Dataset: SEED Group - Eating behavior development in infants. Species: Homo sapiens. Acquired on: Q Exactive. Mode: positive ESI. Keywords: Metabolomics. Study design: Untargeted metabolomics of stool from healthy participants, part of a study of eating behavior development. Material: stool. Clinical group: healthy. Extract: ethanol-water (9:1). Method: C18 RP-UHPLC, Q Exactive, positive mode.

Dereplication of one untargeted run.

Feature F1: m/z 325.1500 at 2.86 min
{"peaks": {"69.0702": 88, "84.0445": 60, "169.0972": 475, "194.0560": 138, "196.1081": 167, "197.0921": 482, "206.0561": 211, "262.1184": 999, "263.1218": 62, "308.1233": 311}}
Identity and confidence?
Composition C14H21N4O5+; not identified further. Class: Carboxylic acids and derivatives.
Peak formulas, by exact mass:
m/z 308.1233 C14H18N3O5+ (loss of NH3)
m/z 262.1184 C13H16N3O3+ (loss of CH5NO2)
m/z 206.0561 C9H8N3O3+ (loss of C5H13NO2)
m/z 197.0921 C9H13N2O3+ (loss of C5H8N2O2)
m/z 196.1081 C9H14N3O2+ (loss of C5H7NO3)
m/z 194.0560 C8H8N3O3+ (loss of C6H13NO2)
m/z 169.0972 C8H13N2O2+ (loss of C6H8N2O3)
m/z 84.0445 C4H6NO+
m/z 69.0702 C5H9+

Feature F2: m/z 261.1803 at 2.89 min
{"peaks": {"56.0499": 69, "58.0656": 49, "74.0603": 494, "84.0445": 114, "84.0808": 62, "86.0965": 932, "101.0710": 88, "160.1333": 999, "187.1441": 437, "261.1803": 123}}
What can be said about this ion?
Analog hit: Thr-Ile | CCC(C)C(NC(=O)C(N)C(C)O)C(=O)O | [M+H]+ | delta +28.0313 | +C2H4. Formula C12H24N2O4, [M+H]+. Treat the relationship as a lead only.
Peak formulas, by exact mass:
m/z 261.1803 precursor
m/z 187.1441 C9H19N2O2+ (loss of C3H6O2)
m/z 160.1333 C8H18NO2+ (loss of C4H7NO2)
m/z 101.0710 C4H9N2O+ (loss of C8H16O3)
m/z 86.0965 C5H12N+ (loss of C7H13NO4)
m/z 84.0808 C5H10N+ (loss of C7H15NO4)
m/z 84.0445 C4H6NO+ (loss of C8H19NO3)
m/z 74.0603 C3H8NO+ (loss of C9H17NO3)
m/z 58.0656 C3H8N+
m/z 56.0499 C3H6N+

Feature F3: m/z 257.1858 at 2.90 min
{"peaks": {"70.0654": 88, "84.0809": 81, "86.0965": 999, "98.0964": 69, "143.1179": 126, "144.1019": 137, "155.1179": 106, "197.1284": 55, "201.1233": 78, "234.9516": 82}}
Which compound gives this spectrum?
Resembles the [M+H]+ spectrum of H-Leu-Ile-OH (CCC(C)C(NC(=O)C(N)CC(C)C)C(=O)O, m/z 245.1860); the precursor differs by +C. Ion C13H25N2O3+, neutral C13H24N2O3. The scaffold is a hypothesis.
Peak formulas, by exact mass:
m/z 144.1019 C7H14NO2+ (loss of C6H11NO)
m/z 98.0964 C6H12N+ (loss of C7H13NO3)
m/z 86.0965 C5H12N+ (loss of C8H13NO3)
m/z 84.0809 C5H10N+ (loss of C8H15NO3)
m/z 70.0654 C4H8N+ (loss of C9H17NO3)

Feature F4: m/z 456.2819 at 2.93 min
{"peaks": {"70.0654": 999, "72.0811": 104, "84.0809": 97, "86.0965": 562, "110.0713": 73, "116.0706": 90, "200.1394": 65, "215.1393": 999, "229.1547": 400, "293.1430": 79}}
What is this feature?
Likely formula C21H37N5O6 ([M+H]+, ion C21H38N5O6+).
Peak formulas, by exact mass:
m/z 229.1547 C11H21N2O3+
m/z 215.1393 C10H19N2O3+
m/z 200.1394 C9H18N3O2+
m/z 116.0706 C5H10NO2+
m/z 110.0713 C5H8N3+
m/z 86.0965 C5H12N+
m/z 84.0809 C5H10N+
m/z 72.0811 C4H10N+
m/z 70.0654 C4H8N+

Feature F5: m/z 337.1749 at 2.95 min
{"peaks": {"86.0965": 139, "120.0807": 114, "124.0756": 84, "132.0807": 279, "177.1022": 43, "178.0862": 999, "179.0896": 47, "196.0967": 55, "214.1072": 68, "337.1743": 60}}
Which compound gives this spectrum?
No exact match. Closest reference: H-Tyr-Leu-OH, CC(C)CC(NC(=O)C(N)Cc1ccc(O)cc1)C(=O)O ([M+H]+ 295.1652), shifted by +42.0106 (+C2H2O). Likely C17H24N2O5, observed as [M+H]+. The scaffold is a hypothesis.
Peak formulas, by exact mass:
m/z 337.1743 precursor
m/z 178.0862 C10H12NO2+ (loss of C7H13NO3)
m/z 177.1022 C10H13N2O+ (loss of C7H12O4)
m/z 120.0807 C8H10N+
m/z 86.0965 C5H12N+
